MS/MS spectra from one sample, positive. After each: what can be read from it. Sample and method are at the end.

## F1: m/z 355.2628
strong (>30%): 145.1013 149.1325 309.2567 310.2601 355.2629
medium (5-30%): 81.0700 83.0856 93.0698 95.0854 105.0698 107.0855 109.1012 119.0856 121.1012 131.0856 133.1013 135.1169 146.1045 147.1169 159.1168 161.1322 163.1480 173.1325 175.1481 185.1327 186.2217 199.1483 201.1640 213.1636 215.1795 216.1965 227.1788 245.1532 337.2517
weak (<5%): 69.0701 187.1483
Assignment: The ion is C24H35O2+. Class: Steroids and steroid derivatives. May be an in-source fragment. Elutes at 4.8 min.
Peaks: 69.0701 = C5H9+; 81.0700 = C6H9+; 83.0856 = C6H11+; 93.0698 = C7H9+; 95.0854 = C7H11+; 105.0698 = C8H9+; 107.0855 = C8H11+; 109.1012 = C8H13+; 119.0856 = C9H11+; 121.1012 = C9H13+; 131.0856 = C10H11+; 133.1013 = C10H13+; 135.1169 = C10H15+; 145.1013 = C11H13+; 147.1169 = C11H15+; 149.1325 = C11H17+; 159.1168 = C12H15+ loss of C12H20O2; 161.1322 = C12H17+ loss of C12H18O2; 163.1480 = C12H19+ loss of C12H16O2; 173.1325 = C13H17+ loss of C11H18O2; 175.1481 = C13H19+ loss of C11H16O2; 185.1327 = C14H17+ loss of C10H18O2; 187.1483 = C14H19+ loss of C10H16O2; 199.1483 = C15H19+ loss of C9H16O2; 201.1640 = C15H21+ loss of C9H14O2; 213.1636 = C16H21+ loss of C8H14O2; 215.1795 = C16H23+ loss of C8H12O2; 227.1788 = C17H23+ loss of C7H12O2; 245.1532 = C16H21O2+ loss of C8H14; 309.2567 = C23H33+ loss of CH2O2; 337.2517 = C24H33O+ loss of H2O; 355.2629 = C24H35O2+ (precursor)

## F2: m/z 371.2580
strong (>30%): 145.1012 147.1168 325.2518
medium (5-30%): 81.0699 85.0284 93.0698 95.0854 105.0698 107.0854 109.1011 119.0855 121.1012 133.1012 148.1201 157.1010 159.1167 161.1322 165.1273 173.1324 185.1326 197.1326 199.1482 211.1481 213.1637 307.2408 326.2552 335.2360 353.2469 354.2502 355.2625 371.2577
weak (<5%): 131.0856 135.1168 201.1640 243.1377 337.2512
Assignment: The ion is C24H35O3+. Elutes at 4.9 min.
Peaks: 81.0699 = C6H9+; 85.0284 = C4H5O2+; 93.0698 = C7H9+; 95.0854 = C7H11+; 105.0698 = C8H9+; 107.0854 = C8H11+; 109.1011 = C8H13+; 119.0855 = C9H11+; 121.1012 = C9H13+; 131.0856 = C10H11+; 133.1012 = C10H13+; 135.1168 = C10H15+; 145.1012 = C11H13+; 147.1168 = C11H15+; 157.1010 = C12H13+; 159.1167 = C12H15+; 161.1322 = C12H17+; 165.1273 = C11H17O+; 173.1324 = C13H17+ loss of C11H18O3; 185.1326 = C14H17+ loss of C10H18O3; 197.1326 = C15H17+ loss of C9H18O3; 199.1482 = C15H19+ loss of C9H16O3; 201.1640 = C15H21+ loss of C9H14O3; 211.1481 = C16H19+ loss of C8H16O3; 213.1637 = C16H21+ loss of C8H14O3; 243.1377 = C16H19O2+ loss of C8H16O; 307.2408 = C23H31+ loss of CH2O2 + H2O; 325.2518 = C23H33O+ loss of CH2O2; 335.2360 = C24H31O+ loss of 2 H2O; 353.2469 = C24H33O2+ loss of H2O; 371.2577 = C24H35O3+ (precursor)

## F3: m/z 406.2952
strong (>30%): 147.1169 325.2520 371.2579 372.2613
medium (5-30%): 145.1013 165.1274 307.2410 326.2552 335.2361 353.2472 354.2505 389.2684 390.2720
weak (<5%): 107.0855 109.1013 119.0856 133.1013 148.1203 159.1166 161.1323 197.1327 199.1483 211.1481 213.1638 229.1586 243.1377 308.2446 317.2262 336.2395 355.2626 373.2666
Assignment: Likely formula C24H36O4 ([M+NH4]+, ion C24H40NO4+). Elutes at 4.9 min.
Peaks: 145.1013 = C11H13+; 147.1169 = C11H15+; 161.1323 = C12H17+; 165.1274 = C11H17O+; 199.1483 = C15H19+; 213.1638 = C16H21+ loss of C8H19NO4; 307.2410 = C23H31+ loss of CH9NO4; 325.2520 = C23H33O+ loss of CH7NO3; 335.2361 = C24H31O+ loss of H9NO3; 353.2472 = C24H33O2+ loss of 2 H2O + NH3; 371.2579 = C24H35O3+ loss of H2O + NH3; 389.2684 = C24H37O4+ loss of NH3
Structure candidates for C24H36O4 [M+NH4]+, most likely first: 3,12-Diketocholanic acid, CC(CCC(=O)O)C1CCC2C3CCC4CC(=O)CCC4(C)C3CC(=O)C12C 0.45; 3,7-Diketocholanic acid, CC(CCC(=O)O)C1CCC2C3C(=O)CC4CC(=O)CCC4(C)C3CCC12C 0.07; not listed 0.48

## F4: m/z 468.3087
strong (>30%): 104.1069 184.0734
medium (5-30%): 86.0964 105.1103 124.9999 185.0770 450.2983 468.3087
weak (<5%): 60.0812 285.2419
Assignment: [M+H]+ of LPC 14:0, C22H46NO7P (rule-based lipid annotation). Elutes at 4.9 min.
Peaks: 60.0812 = C3H10N+; 86.0964 = C5H12N+; 104.1069 = C5H14NO+; 124.9999 = C2H6O4P+; 184.0734 = C5H15NO4P+; 450.2983 = C22H45NO6P+ loss of H2O; 468.3087 = C22H47NO7P+ (precursor)

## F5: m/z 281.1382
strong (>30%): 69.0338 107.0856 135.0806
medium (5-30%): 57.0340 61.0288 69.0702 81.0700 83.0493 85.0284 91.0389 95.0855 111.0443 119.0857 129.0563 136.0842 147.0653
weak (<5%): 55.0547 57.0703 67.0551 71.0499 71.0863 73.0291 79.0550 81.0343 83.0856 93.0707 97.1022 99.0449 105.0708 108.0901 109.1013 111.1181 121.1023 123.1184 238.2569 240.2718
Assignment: The ion is C15H21O5+. Elutes at 4.9 min.
Peaks: 55.0547 = C4H7+; 57.0340 = C3H5O+; 57.0703 = C4H9+; 61.0288 = C2H5O2+; 67.0551 = C5H7+; 69.0338 = C4H5O+; 69.0702 = C5H9+; 81.0700 = C6H9+; 83.0493 = C5H7O+ loss of C10H14O4; 83.0856 = C6H11+ loss of C9H10O5; 85.0284 = C4H5O2+ loss of C11H16O3; 91.0389 = C3H7O3+ loss of C12H14O2; 95.0855 = C7H11+ loss of C8H10O5; 107.0856 = C8H11+ loss of C7H10O5; 109.1013 = C8H13+ loss of C7H8O5; 111.0443 = C6H7O2+ loss of C9H14O3; 119.0857 = C9H11+ loss of C6H10O5; 135.0806 = C9H11O+ loss of C6H10O4; 147.0653 = C6H11O4+ loss of C9H10O
Structure candidates for C15H22O6 [M+H-H2O]+, most likely first: Cc1ccc(C2OC(CO)C(O)C(C(O)CO)O2)cc1C 0.27; Cc1ccc(C2OCC(O)C(C(O)C(O)CO)O2)cc1C 0.09; Cc1ccc(C2OCC(O)C(C(O)C(O)CO)O2)c(C)c1 0.07; not listed 0.57

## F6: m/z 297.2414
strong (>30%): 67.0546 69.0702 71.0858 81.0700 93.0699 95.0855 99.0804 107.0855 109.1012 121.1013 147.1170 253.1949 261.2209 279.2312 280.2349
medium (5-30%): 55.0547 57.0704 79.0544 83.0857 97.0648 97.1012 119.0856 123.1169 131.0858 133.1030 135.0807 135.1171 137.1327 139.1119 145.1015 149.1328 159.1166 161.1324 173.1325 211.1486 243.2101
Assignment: The ion is C18H33O3+. Elutes at 5.0 min.
Peaks: 55.0547 = C4H7+; 57.0704 = C4H9+; 67.0546 = C5H7+; 69.0702 = C5H9+; 71.0858 = C5H11+; 79.0544 = C6H7+; 81.0700 = C6H9+; 83.0857 = C6H11+; 93.0699 = C7H9+; 95.0855 = C7H11+; 97.0648 = C6H9O+; 97.1012 = C7H13+; 99.0804 = C6H11O+ loss of C12H22O2; 107.0855 = C8H11+ loss of C10H22O3; 109.1012 = C8H13+ loss of C10H20O3; 119.0856 = C9H11+ loss of C9H22O3; 121.1013 = C9H13+ loss of C9H20O3; 123.1169 = C9H15+ loss of C9H18O3; 131.0858 = C10H11+ loss of C8H22O3; 135.0807 = C9H11O+ loss of C9H22O2; 135.1171 = C10H15+ loss of C8H18O3; 137.1327 = C10H17+ loss of C8H16O3; 139.1119 = C9H15O+ loss of C9H18O2; 145.1015 = C11H13+ loss of C7H20O3; 147.1170 = C11H15+ loss of C7H18O3; 149.1328 = C11H17+ loss of C7H16O3; 159.1166 = C12H15+ loss of C6H18O3; 161.1324 = C12H17+ loss of C6H16O3; 243.2101 = C18H27+ loss of 3 H2O; 261.2209 = C18H29O+ loss of 2 H2O; 279.2312 = C18H31O2+ loss of H2O

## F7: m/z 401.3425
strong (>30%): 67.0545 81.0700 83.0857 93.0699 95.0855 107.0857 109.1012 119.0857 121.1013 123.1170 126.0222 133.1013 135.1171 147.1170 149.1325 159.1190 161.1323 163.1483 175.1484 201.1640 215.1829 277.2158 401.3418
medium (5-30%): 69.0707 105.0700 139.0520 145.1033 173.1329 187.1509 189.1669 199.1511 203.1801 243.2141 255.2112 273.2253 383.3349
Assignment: The ion is C27H45O2+. Class: Steroids and steroid derivatives. Elutes at 5.0 min.
Peaks: 67.0545 = C5H7+; 69.0707 = C5H9+; 81.0700 = C6H9+; 83.0857 = C6H11+; 93.0699 = C7H9+; 95.0855 = C7H11+; 105.0700 = C8H9+; 107.0857 = C8H11+; 109.1012 = C8H13+; 119.0857 = C9H11+; 121.1013 = C9H13+; 123.1170 = C9H15+; 133.1013 = C10H13+; 135.1171 = C10H15+; 147.1170 = C11H15+; 149.1325 = C11H17+; 161.1323 = C12H17+; 163.1483 = C12H19+; 173.1329 = C13H17+; 175.1484 = C13H19+; 201.1640 = C15H21+; 203.1801 = C15H23+ loss of C12H22O2; 255.2112 = C19H27+ loss of C8H18O2; 277.2158 = C18H29O2+ loss of C9H16; 401.3418 = C27H45O2+ (precursor)
Structure candidates for C27H44O2 [M+H]+, most likely first: 24-oxocholest-25-en-3beta-ol, C=C(C)C(=O)CCC(C)C1CCC2C3CCC4CC(O)CCC4(C)C3CCC12C 0.05; CC(=CO)CCCC(C)C1CCC2C3CCC4CC(=O)CCC4(C)C3CCC12C 0.05; not listed 0.90

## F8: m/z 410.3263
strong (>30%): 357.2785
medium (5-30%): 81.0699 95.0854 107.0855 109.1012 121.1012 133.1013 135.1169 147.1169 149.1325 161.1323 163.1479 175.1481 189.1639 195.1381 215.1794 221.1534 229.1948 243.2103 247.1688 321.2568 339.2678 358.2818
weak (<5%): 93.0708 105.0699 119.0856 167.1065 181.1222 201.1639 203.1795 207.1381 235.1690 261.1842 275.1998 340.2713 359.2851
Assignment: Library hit: Deoxycholic acid; C24H40O4; [M+NH4]+; CC(CCC(=O)O)C1CCC2C3CCC4CC(O)CCC4(C)C3CC(O)C12C. The spectrum does not separate it from ChenoDeoxyCholic acid (CC(CCC(=O)O)C1CCC2C3C(O)CC4CC(O)CCC4(C)C3CCC12C). Elutes at 5.0 min.
Peaks: 81.0699 = C6H9+; 93.0708 = C7H9+; 95.0854 = C7H11+; 105.0699 = C8H9+; 107.0855 = C8H11+; 109.1012 = C8H13+; 119.0856 = C9H11+; 121.1012 = C9H13+; 133.1013 = C10H13+; 135.1169 = C10H15+; 147.1169 = C11H15+; 149.1325 = C11H17+; 161.1323 = C12H17+; 163.1479 = C12H19+; 175.1481 = C13H19+; 181.1222 = C11H17O2+; 189.1639 = C14H21+; 195.1381 = C12H19O2+; 201.1639 = C15H21+; 215.1794 = C16H23+ loss of C8H21NO4; 221.1534 = C14H21O2+ loss of C10H23NO2; 321.2568 = C24H33+ loss of H11NO4; 339.2678 = C24H35O+ loss of H9NO3; 357.2785 = C24H37O2+ loss of 2 H2O + NH3

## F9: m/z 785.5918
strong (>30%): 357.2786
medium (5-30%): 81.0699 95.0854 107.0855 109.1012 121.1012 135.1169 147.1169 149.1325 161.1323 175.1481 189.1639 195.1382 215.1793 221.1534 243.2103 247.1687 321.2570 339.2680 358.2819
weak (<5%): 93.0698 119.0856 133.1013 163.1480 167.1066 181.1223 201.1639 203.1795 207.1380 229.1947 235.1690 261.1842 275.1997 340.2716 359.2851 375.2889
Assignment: The ion is C48H81O8+. Class: Steroids and steroid derivatives. Elutes at 5.0 min.
Peaks: 81.0699 = C6H9+; 95.0854 = C7H11+; 107.0855 = C8H11+; 109.1012 = C8H13+; 121.1012 = C9H13+; 135.1169 = C10H15+; 147.1169 = C11H15+; 149.1325 = C11H17+; 161.1323 = C12H17+; 163.1480 = C12H19+; 175.1481 = C13H19+; 189.1639 = C14H21+; 195.1382 = C12H19O2+; 201.1639 = C15H21+; 203.1795 = C15H23+; 215.1793 = C16H23+; 221.1534 = C14H21O2+; 229.1947 = C17H25+; 243.2103 = C18H27+; 247.1687 = C16H23O2+; 261.1842 = C17H25O2+; 321.2570 = C24H33+; 339.2680 = C24H35O+; 357.2786 = C24H37O2+
Structure candidates for C24H40O4 [2M+H]+, most likely first: Deoxycholic acid, CC(CCC(=O)O)C1CCC2C3CCC4CC(O)CCC4(C)C3CC(O)C12C 0.30; ChenoDeoxyCholic acid, CC(CCC(=O)O)C1CCC2C3C(O)CC4CC(O)CCC4(C)C3CCC12C 0.13; Hyodeoxycholic acid, CC(CCC(=O)O)C1CCC2C3CC(O)C4CC(O)CCC4(C)C3CCC12C 0.05; CC(CCC(=O)O)C1CCC2C3CCC4CC(O)CCC4(C)C3C(O)CC12C 0.04; 1beta,3alpha-Dihydroxy-5beta-cholan-24-oic Acid, CC(CCC(=O)O)C1CCC2C3CCC4CC(O)CC(O)C4(C)C3CCC12C 0.03; not listed 0.45

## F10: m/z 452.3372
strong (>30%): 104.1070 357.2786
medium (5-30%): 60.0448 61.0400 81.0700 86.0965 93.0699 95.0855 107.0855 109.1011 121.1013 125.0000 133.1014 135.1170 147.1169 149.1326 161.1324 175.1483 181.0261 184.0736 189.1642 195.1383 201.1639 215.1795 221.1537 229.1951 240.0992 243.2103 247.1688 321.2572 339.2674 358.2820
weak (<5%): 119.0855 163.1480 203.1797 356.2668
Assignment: The ion is C26H46NO5+. Elutes at 5.0 min.
Peaks: 81.0700 = C6H9+; 93.0699 = C7H9+; 95.0855 = C7H11+; 107.0855 = C8H11+; 109.1011 = C8H13+; 119.0855 = C9H11+; 121.1013 = C9H13+; 133.1014 = C10H13+; 135.1170 = C10H15+; 147.1169 = C11H15+; 149.1326 = C11H17+; 161.1324 = C12H17+; 163.1480 = C12H19+; 175.1483 = C13H19+; 184.0736 = C9H12O4+•; 189.1642 = C14H21+; 195.1383 = C12H19O2+; 201.1639 = C15H21+; 203.1797 = C15H23+; 215.1795 = C16H23+; 221.1537 = C14H21O2+; 229.1951 = C17H25+; 243.2103 = C18H27+; 247.1688 = C16H23O2+; 321.2572 = C24H33+ loss of C2H13NO5; 339.2674 = C24H35O+ loss of C2H11NO4; 357.2786 = C24H37O2+ loss of C2H9NO3

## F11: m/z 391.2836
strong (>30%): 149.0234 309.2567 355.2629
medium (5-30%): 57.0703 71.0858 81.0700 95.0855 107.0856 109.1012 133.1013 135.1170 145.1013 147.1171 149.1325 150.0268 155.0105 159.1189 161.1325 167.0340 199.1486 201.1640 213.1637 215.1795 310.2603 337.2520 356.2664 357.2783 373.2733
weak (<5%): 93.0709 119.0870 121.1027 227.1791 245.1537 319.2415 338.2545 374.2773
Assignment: The ion is C24H39O4+. Class: Steroids and steroid derivatives. May be an in-source fragment. Elutes at 5.0 min.
Peaks: 57.0703 = C4H9+; 71.0858 = C5H11+; 81.0700 = C6H9+; 93.0709 = C7H9+; 95.0855 = C7H11+; 107.0856 = C8H11+; 109.1012 = C8H13+; 133.1013 = C10H13+; 135.1170 = C10H15+; 145.1013 = C11H13+; 147.1171 = C11H15+; 149.0234 = C8H5O3+; 149.1325 = C11H17+; 161.1325 = C12H17+; 167.0340 = C8H7O4+; 199.1486 = C15H19+ loss of C9H20O4; 201.1640 = C15H21+ loss of C9H18O4; 213.1637 = C16H21+ loss of C8H18O4; 215.1795 = C16H23+ loss of C8H16O4; 309.2567 = C23H33+ loss of CH6O4; 319.2415 = C24H31+ loss of H8O4; 337.2520 = C24H33O+ loss of 3 H2O; 355.2629 = C24H35O2+ loss of 2 H2O; 373.2733 = C24H37O3+ loss of H2O

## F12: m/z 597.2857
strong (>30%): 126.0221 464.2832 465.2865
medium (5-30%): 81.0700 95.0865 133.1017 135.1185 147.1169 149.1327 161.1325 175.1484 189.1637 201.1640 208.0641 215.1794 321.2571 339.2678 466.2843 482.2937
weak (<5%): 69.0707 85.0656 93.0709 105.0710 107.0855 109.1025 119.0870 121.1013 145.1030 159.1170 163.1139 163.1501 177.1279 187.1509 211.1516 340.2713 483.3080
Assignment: [M+NH4]+ of C26H45NO9S2: Taurochenodeoxycholic acid 3-sulfate, CC(CCC(=O)NCCS(=O)(=O)O)C1CCC2C3C(O)CC4CC(OS(=O)(=O)O)CCC4(C)C3CCC12C, or an isomer much like it. Class: Steroids and steroid derivatives. Elutes at 5.1 min.
Peaks: 81.0700 = C6H9+; 95.0865 = C7H11+; 107.0855 = C8H11+; 121.1013 = C9H13+; 126.0221 = C2H8NO3S+; 133.1017 = C10H13+; 147.1169 = C11H15+; 149.1327 = C11H17+; 159.1170 = C12H15+; 161.1325 = C12H17+; 175.1484 = C13H19+; 177.1279 = C12H17O+; 189.1637 = C14H21+; 201.1640 = C15H21+; 208.0641 = C7H14NO4S+; 215.1794 = C16H23+; 339.2678 = C24H35O+; 464.2832 = C22H42NO9+ loss of C4H7NS2; 466.2843 = C22H44NO7S+ loss of C4H5NO2S
Structure candidates for C26H45NO9S2 [M+NH4]+, most likely first: Taurochenodeoxycholic acid 3-sulfate, CC(CCC(=O)NCCS(=O)(=O)O)C1CCC2C3C(O)CC4CC(OS(=O)(=O)O)CCC4(C)C3CCC12C 0.38; Taurochenodeoxycholic acid 7-sulfate, CC(CCC(=O)NCCS(=O)(=O)O)C1CCC2C3C(OS(=O)(=O)O)CC4CC(O)CCC4(C)C3CCC12C 0.12; taurodeoxycholic acid 3-sulfate, CC(CCC(=O)NCCS(=O)(=O)O)C1CCC2C3CCC4CC(OS(=O)(=O)O)CCC4(C)C3CC(O)C12C 0.09; not listed 0.41

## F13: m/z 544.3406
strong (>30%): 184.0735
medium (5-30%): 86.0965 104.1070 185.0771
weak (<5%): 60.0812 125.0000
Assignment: LPC 20:4, C28H50NO7P, [M+H]+; lysophosphatidylcholine by its class-specific fragments. The chain is known only by its carbons and double bonds. Elutes at 5.1 min.
Peaks: 86.0965 = C5H12N+; 104.1070 = C5H14NO+; 125.0000 = C2H6O4P+; 184.0735 = C5H15NO4P+

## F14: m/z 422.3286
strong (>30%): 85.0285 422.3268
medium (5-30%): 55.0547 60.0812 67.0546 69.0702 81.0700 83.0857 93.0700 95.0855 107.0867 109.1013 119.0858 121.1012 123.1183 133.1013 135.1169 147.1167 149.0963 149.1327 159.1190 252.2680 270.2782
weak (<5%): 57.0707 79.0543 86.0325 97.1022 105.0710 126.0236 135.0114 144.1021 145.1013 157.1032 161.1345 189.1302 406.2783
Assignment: The ion is C25H44NO4+. Class: Fatty Acyls. Elutes at 5.1 min.
Peaks: 55.0547 = C4H7+; 60.0812 = C3H10N+; 67.0546 = C5H7+; 69.0702 = C5H9+; 79.0543 = C6H7+; 81.0700 = C6H9+; 83.0857 = C6H11+; 85.0285 = C4H5O2+; 93.0700 = C7H9+; 95.0855 = C7H11+; 97.1022 = C7H13+; 109.1013 = C8H13+; 119.0858 = C9H11+; 121.1012 = C9H13+; 133.1013 = C10H13+; 135.1169 = C10H15+; 144.1021 = C7H14NO2+; 145.1013 = C11H13+; 147.1167 = C11H15+; 149.0963 = C10H13O+; 149.1327 = C11H17+; 252.2680 = C17H34N+ loss of C8H10O4; 270.2782 = C17H36NO+ loss of C8H8O3; 422.3268 = C25H44NO4+ (precursor)

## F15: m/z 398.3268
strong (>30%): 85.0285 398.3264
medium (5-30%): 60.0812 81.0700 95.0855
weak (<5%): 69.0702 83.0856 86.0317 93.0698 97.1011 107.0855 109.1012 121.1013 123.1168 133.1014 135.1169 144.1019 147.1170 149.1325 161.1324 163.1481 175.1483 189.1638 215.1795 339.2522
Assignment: Level 3: CAR 16:1 | C23H43NO4 | [M+H]+. Double-bond position and branching are not determined. Elutes at 5.1 min.
Peaks: 60.0812 = C3H10N+; 81.0700 = C6H9+; 85.0285 = C4H5O2+; 95.0855 = C7H11+; 109.1012 = C8H13+; 121.1013 = C9H13+; 135.1169 = C10H15+; 398.3264 = C23H44NO4+ (precursor)

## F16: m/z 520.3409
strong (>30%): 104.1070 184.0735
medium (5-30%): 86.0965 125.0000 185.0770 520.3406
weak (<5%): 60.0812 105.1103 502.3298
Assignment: Level 3: LPC 18:2 | C26H50NO7P | [M+H]+. Elutes at 5.1 min.
Peaks: 60.0812 = C3H10N+; 86.0965 = C5H12N+; 104.1070 = C5H14NO+; 125.0000 = C2H6O4P+; 184.0735 = C5H15NO4P+; 520.3406 = C26H51NO7P+ (precursor)

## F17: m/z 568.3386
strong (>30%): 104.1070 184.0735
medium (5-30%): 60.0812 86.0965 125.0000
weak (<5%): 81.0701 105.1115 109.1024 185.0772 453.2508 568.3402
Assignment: Level 3: LPC 22:6 | C30H50NO7P | [M+H]+. Elutes at 5.1 min.
Peaks: 60.0812 = C3H10N+; 86.0965 = C5H12N+; 104.1070 = C5H14NO+; 125.0000 = C2H6O4P+; 184.0735 = C5H15NO4P+; 568.3402 = C30H51NO7P+ (precursor)

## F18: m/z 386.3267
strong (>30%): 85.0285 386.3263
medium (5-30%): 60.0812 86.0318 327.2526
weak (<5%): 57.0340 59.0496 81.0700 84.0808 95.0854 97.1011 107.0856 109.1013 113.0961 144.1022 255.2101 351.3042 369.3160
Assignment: acylcarnitine; CAR 15:0; C22H43NO4; [M+H]+. Branching and the place of the chain on the backbone are not determined. Elutes at 5.1 min.
Peaks: 59.0496 = C3H7O+; 60.0812 = C3H10N+; 85.0285 = C4H5O2+; 95.0854 = C7H11+; 327.2526 = C19H35O4+ loss of C3H9N; 386.3263 = C22H44NO4+ (precursor)

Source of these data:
Organism: Mus musculus
MS platform: Q-Exactive
Preparation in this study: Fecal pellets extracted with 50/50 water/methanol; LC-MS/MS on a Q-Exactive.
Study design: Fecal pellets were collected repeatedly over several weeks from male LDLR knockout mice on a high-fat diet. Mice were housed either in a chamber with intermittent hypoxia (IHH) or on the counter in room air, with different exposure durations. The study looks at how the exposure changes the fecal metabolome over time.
Treatment: room air control
Medium: high-fat diet
Cage: 4
Genotype: LDLR knockout
Latitude and longitude as deposited: 32.84 N, 117.26 W
Time: collection 2
Setting: On counter
Dose: 8 weeks
Material: feces
Extract: 50/50 water/methanol
Study: Mouse Fecal Metabolites
Keywords: Mouse, Fecal, Feces
Accession: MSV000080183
